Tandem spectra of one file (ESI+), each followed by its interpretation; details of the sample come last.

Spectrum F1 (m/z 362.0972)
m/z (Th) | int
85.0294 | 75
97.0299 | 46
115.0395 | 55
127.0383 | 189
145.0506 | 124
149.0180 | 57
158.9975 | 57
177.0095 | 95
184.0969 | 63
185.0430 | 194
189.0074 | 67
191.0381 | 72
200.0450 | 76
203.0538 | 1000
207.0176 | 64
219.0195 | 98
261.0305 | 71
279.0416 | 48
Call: No annotation. Elutes at 63 s.

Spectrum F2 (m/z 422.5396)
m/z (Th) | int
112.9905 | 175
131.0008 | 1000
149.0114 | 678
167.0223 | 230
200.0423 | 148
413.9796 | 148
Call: No annotation. Elutes at 100 s.

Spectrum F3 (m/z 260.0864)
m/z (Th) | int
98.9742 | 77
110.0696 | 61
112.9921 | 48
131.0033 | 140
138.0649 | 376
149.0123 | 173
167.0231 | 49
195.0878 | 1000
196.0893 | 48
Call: Unassigned. Elutes at 116 s.

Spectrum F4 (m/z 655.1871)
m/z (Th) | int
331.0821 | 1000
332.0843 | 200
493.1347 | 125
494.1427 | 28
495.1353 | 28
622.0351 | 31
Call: Composition C29H35O17+; not identified further. (p = 0.99). Elutes at 151 s.
Fragment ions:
  493.1347 C23H25O12+
  331.0821 C17H15O7+

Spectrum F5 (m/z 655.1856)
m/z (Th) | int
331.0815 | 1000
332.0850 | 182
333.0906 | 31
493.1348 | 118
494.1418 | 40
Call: Composition C29H35O17+; not identified further. (p = 0.99). Elutes at 153 s.
Fragment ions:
  493.1348 C23H25O12+
  331.0815 C17H15O7+

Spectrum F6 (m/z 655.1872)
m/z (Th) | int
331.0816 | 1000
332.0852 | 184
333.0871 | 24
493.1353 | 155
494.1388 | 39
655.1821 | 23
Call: Composition C29H35O17+; not identified further. (p = 0.99). Elutes at 163 s.
Fragment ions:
  655.1821 C29H35O17+ precursor
  493.1353 C23H25O12+
  331.0816 C17H15O7+

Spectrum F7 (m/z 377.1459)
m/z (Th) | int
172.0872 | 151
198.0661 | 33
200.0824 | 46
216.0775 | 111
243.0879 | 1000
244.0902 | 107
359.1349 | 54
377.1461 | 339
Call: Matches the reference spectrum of Riboflavin. Formula C17H20N4O6, ion [M+H]+, structure Cc1cc2nc3c(=O)[nH]c(=O)nc-3n(CC(O)C(O)C(O)CO)c2cc1C. Elutes at 194 s.
Fragment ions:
  377.1461 C17H21N4O6+ precursor
  359.1349 C17H19N4O5+ (loss of H2O)
  200.0824 C11H10N3O+
  198.0661 C11H8N3O+
  172.0872 C10H10N3+

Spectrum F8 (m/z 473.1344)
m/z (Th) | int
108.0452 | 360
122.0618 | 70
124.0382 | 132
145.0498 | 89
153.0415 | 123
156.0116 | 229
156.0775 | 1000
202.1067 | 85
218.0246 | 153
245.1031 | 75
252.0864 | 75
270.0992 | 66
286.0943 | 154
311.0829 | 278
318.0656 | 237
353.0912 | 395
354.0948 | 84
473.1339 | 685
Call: C18H25N4O9S+; most likely C18H24N4O9S as [M+H]+. No structure assigned. Likely class: Benzene and substituted derivatives. (p = 0.98). Elutes at 220 s.
Fragment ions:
  473.1339 C18H25N4O9S+ precursor
  318.0656 C12H16NO7S+
  311.0829 C14H17NO5S+•
  156.0775 C6H10N3O2+
  156.0116 C6H6NO2S+
  153.0415 C5H5N4O2+
  145.0498 C6H9O4+
  124.0382 C4H4N4O+•
  108.0452 C6H6NO+
Candidates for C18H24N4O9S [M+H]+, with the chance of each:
  18% COc1cc(NS(=O)(=O)c2ccc(NC3OC(CO)C(O)C(O)C3O)cc2)nc(OC)n1 (in silico)
  82% not listed

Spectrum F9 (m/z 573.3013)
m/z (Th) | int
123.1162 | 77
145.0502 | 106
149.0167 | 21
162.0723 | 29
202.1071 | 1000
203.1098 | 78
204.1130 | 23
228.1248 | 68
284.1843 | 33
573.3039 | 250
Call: Unknown. Elutes at 270 s.

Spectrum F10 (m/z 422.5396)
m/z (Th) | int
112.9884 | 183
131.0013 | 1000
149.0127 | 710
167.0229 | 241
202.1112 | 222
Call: Unassigned. Elutes at 328 s.

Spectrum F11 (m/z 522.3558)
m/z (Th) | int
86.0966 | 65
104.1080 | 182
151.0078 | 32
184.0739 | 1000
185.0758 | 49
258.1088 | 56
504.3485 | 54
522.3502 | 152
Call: Fragments are those of a lysophosphatidylcholine. Mass fits LPC 18:1, C26H52NO7P, as [M+H]+. Elutes at 433 s.
Fragment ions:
  184.0739 C5H15NO4P+
  104.1080 C5H14NO+
  86.0966 C5H12N+

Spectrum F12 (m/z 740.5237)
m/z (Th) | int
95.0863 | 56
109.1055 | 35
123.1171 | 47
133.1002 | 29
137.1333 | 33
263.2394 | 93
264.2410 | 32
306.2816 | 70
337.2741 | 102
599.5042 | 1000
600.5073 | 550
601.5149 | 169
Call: Level 3: PE 36:4 | C41H74NO8P | [M+H]+. Elutes at 435 s.
Fragment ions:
  599.5042 C39H67O4+
  337.2741 C21H37O3+
  123.1171 C9H15+
  95.0863 C7H11+

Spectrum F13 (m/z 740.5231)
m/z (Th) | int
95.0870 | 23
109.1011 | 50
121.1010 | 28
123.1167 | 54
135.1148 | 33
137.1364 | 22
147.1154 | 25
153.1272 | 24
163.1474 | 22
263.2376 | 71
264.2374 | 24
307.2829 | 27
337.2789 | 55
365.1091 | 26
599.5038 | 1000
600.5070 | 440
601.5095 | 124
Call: Level 3: PE 36:4 | C41H74NO8P | [M+H]+. Sum composition; the individual chains are not resolved. Elutes at 441 s.
Fragment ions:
  599.5038 C39H67O4+
  263.2376 C18H31O+
  123.1167 C9H15+
  109.1011 C8H13+

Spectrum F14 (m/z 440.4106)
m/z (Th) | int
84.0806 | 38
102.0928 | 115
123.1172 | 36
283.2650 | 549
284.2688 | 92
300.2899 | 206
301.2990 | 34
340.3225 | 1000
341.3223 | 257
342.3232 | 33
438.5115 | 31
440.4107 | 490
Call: C27H54NO3+; most likely C27H53NO3 as [M+H]+. No structure assigned. (p = 0.94). Elutes at 471 s.
Fragment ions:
  440.4107 C27H54NO3+ precursor
  341.3223 C25H41+ (loss of C2H13NO3)
  340.3225 C21H42NO2+
  300.2899 C18H38NO2+
Candidates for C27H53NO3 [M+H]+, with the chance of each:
  20% CCCCCCCCCCCCCCCC(=O)OCCN1C(C)(C)CC(O)CC1(C)C (in silico)
  80% not listed

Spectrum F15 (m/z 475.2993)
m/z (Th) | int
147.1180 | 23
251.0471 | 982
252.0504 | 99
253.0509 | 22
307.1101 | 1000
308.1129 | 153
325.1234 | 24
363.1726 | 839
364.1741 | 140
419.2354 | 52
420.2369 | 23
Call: C28H44O4P+; most likely C28H43O4P as [M+H]+. No structure assigned. (p = 0.90). Elutes at 489 s.
Fragment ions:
  419.2354 C24H36O4P+ (loss of C4H8)
  363.1726 C20H28O4P+
  307.1101 C16H20O4P+
  251.0471 C12H12O4P+
Candidates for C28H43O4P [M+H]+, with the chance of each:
  30% bis(2,4-ditert-butylphenyl) hydrogen phosphate, CC(C)(C)c1ccc(OP(=O)(O)Oc2ccc(C(C)(C)C)cc2C(C)(C)C)c(C(C)(C)C)c1
  7% bis(2,6-ditert-butylphenyl) hydrogen phosphate, CC(C)(C)c1cccc(C(C)(C)C)c1OP(=O)(O)Oc1c(C(C)(C)C)cccc1C(C)(C)C
  4% CC(C)(C)CC(C)(C)c1ccc(OP(=O)(O)Oc2ccc(C(C)(C)CC(C)(C)C)cc2)cc1
  3% bis(3,5-ditert-butylphenyl) hydrogen phosphate, CC(C)(C)c1cc(OP(=O)(O)Oc2cc(C(C)(C)C)cc(C(C)(C)C)c2)cc(C(C)(C)C)c1
  56% not listed

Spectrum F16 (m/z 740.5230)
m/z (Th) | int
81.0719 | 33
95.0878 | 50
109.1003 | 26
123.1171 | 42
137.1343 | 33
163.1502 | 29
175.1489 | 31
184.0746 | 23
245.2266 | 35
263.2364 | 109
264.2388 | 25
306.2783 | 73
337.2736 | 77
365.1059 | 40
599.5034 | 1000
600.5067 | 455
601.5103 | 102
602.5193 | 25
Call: Fragments are those of a phosphatidylethanolamine. Mass fits PE 36:4, C41H74NO8P, as [M+H]+. Elutes at 496 s.
Fragment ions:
  599.5034 C39H67O4+
  337.2736 C21H37O3+
  123.1171 C9H15+

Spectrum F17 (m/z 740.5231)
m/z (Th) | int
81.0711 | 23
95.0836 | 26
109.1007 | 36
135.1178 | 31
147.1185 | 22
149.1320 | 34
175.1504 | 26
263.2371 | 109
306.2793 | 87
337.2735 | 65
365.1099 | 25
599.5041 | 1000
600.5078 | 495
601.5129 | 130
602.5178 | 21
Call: [M+H]+ of PE 36:4, C41H74NO8P (rule-based lipid annotation). Elutes at 498 s.
Fragment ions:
  599.5041 C39H67O4+
  306.2793 C20H36NO+
  263.2371 C18H31O+

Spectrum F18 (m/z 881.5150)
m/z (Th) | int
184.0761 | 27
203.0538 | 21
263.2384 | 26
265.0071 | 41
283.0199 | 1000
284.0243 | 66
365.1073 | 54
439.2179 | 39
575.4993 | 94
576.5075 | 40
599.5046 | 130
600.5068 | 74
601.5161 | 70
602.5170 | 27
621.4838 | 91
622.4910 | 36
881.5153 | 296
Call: C45H79NaO13P+; most likely C45H79O13P as [M+Na]+. No structure assigned. Likely class: Glycerophospholipids. (p = 0.97). Elutes at 503 s.
Fragment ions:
  881.5153 C45H79NaO13P+ precursor
  283.0199 C6H13NaO9P+

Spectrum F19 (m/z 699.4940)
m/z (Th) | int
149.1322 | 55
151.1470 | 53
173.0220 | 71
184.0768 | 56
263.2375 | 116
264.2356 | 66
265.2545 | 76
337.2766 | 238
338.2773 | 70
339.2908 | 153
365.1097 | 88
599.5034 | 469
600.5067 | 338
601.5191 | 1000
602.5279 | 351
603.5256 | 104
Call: [M+H]+ of PA 36:3, C39H71O8P. (p = 0.93). Elutes at 520 s.
Fragment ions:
  602.5279 C39H70O4+•
  601.5191 C39H69O4+ (loss of H3PO4)
  599.5034 C39H67O4+ (loss of H5O4P)
  339.2908 C21H39O3+
  263.2375 C18H31O+
  173.0220 C3H10O6P+
  149.1322 C11H17+

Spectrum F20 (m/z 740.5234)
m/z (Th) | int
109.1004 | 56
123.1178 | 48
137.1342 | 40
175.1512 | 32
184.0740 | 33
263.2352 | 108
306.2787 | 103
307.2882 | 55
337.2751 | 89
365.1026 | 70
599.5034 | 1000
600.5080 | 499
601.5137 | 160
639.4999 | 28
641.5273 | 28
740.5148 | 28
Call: [M+H]+ of PE 36:4, C41H74NO8P (rule-based lipid annotation). Elutes at 521 s.
Fragment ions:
  599.5034 C39H67O4+
  337.2751 C21H37O3+
  123.1178 C9H15+

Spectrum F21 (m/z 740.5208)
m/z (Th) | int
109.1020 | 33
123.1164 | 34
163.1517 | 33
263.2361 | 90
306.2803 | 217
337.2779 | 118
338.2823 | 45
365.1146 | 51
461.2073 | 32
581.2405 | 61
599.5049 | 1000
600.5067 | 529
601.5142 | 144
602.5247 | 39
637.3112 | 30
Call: phosphatidylethanolamine; PE 36:4; C41H74NO8P; [M+H]+. Elutes at 527 s.
Fragment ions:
  599.5049 C39H67O4+
  337.2779 C24H35N+•
  306.2803 C20H36NO+

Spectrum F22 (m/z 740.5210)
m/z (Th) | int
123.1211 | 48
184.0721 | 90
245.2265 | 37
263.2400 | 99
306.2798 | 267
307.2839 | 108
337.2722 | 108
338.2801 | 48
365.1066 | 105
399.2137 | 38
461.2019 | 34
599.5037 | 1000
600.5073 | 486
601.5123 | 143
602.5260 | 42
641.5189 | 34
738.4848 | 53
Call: Composition C41H75NO8P+; not identified further. (p = 1.00). Elutes at 529 s.
Fragment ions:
  599.5037 C39H67O4+
  306.2798 C20H36NO+

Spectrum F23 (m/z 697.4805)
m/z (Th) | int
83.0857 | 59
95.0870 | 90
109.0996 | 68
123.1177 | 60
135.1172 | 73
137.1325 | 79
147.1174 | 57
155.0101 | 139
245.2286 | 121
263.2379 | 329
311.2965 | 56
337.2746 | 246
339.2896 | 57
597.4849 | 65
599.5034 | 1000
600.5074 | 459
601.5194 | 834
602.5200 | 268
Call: C39H70O8P+; most likely C39H69O8P as [M+H]+. No structure assigned. Likely class: Glycerophospholipids. (p = 0.96). Elutes at 534 s.
Fragment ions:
  601.5194 C39H69O4+ (loss of HO4P)
  599.5034 C39H67O4+ (loss of H3PO4)
  339.2896 C21H39O3+
  337.2746 C21H37O3+
  263.2379 C18H31O+
  155.0101 C3H8O5P+
  147.1174 C11H15+
  137.1325 C10H17+
  135.1172 C10H15+
  123.1177 C9H15+
  83.0857 C6H11+

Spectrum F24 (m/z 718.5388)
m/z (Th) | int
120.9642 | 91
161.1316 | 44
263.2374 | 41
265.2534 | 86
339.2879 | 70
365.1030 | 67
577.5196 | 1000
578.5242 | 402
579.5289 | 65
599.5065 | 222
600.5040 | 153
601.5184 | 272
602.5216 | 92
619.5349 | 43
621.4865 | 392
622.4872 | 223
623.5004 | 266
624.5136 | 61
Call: [M+H]+ of PE 34:1, C39H76NO8P (rule-based lipid annotation). Sum composition; the individual chains are not resolved. Elutes at 538 s.
Fragment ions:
  624.5136 C37H71NO4P+ (loss of C2H6O4)
  621.4865 C34H70O7P+ (loss of C5H7NO)
  577.5196 C37H69O4+
  265.2534 C18H33O+
  263.2374 C18H31O+

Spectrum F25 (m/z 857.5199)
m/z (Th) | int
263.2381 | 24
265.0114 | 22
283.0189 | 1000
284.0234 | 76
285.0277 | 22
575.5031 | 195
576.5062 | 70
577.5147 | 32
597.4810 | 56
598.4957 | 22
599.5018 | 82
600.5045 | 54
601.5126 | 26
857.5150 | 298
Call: C43H79NaO13P+; most likely C43H79O13P as [M+Na]+. No structure assigned. Likely class: Glycerophospholipids. (p = 0.98). Elutes at 541 s.
Fragment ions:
  857.5150 C43H79NaO13P+ precursor
  599.5018 C37H68NaO4+
  283.0189 C6H13NaO9P+

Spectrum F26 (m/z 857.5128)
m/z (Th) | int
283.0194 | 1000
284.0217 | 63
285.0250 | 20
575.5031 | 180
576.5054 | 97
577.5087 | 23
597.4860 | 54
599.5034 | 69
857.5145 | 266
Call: C43H79NaO13P+; most likely C43H79O13P as [M+Na]+. No structure assigned. (p = 0.99). Elutes at 542 s.
Fragment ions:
  857.5145 C43H79NaO13P+ precursor
  283.0194 C6H13NaO9P+

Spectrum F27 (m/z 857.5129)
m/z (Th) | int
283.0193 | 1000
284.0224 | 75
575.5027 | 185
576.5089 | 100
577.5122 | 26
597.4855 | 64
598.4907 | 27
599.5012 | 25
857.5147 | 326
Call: C43H79NaO13P+; most likely C43H79O13P as [M+Na]+. No structure assigned. (p = 0.99). Elutes at 544 s.
Fragment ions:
  857.5147 C43H79NaO13P+ precursor
  575.5027 C35H68NaO4+
  283.0193 C6H13NaO9P+

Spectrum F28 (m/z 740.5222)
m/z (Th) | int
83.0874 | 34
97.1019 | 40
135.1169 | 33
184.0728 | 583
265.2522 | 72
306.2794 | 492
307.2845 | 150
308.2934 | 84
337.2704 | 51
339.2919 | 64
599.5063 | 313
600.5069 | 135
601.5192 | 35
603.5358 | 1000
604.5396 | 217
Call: Composition C41H75NO8P+; not identified further. (p = 0.98). Elutes at 552 s.
Fragment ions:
  603.5358 C39H71O4+
  599.5063 C39H67O4+
  306.2794 C20H36NO+
  184.0728 C9H12O4+•
  97.1019 C7H13+

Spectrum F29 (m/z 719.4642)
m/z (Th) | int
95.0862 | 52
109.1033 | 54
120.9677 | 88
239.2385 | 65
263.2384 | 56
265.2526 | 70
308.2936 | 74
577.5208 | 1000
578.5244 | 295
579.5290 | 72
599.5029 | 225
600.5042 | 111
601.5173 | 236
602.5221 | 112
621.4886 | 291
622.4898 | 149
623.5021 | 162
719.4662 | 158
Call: C39H69NaO8P+; most likely C39H69O8P as [M+Na]+. No structure assigned. (p = 0.91). Elutes at 555 s.
Fragment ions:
  719.4662 C39H69NaO8P+ precursor
  623.5021 C39H68NaO4+ (loss of HO4P)
  621.4886 C39H66NaO4+ (loss of H3PO4)
  599.5029 C37H68NaO4+
  577.5208 C37H69O4+
  265.2526 C18H33O+
  263.2384 C18H31O+
  239.2385 C16H31O+
  95.0862 C7H11+

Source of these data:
Source given for the study: food metagenome
Acquired on: maXis
Preparation in this study: Standard global foodomics ethanol extraction; C18 reversed-phase UHPLC; Bruker maXis Impact QTOF, positive polarity LC-MS/MS.
Material: Monster Energy
Extract: ethanol extraction
Beverage category: soda
Method: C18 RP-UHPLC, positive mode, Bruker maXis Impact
Data set: GFOP beverage
Tags: food, beverage
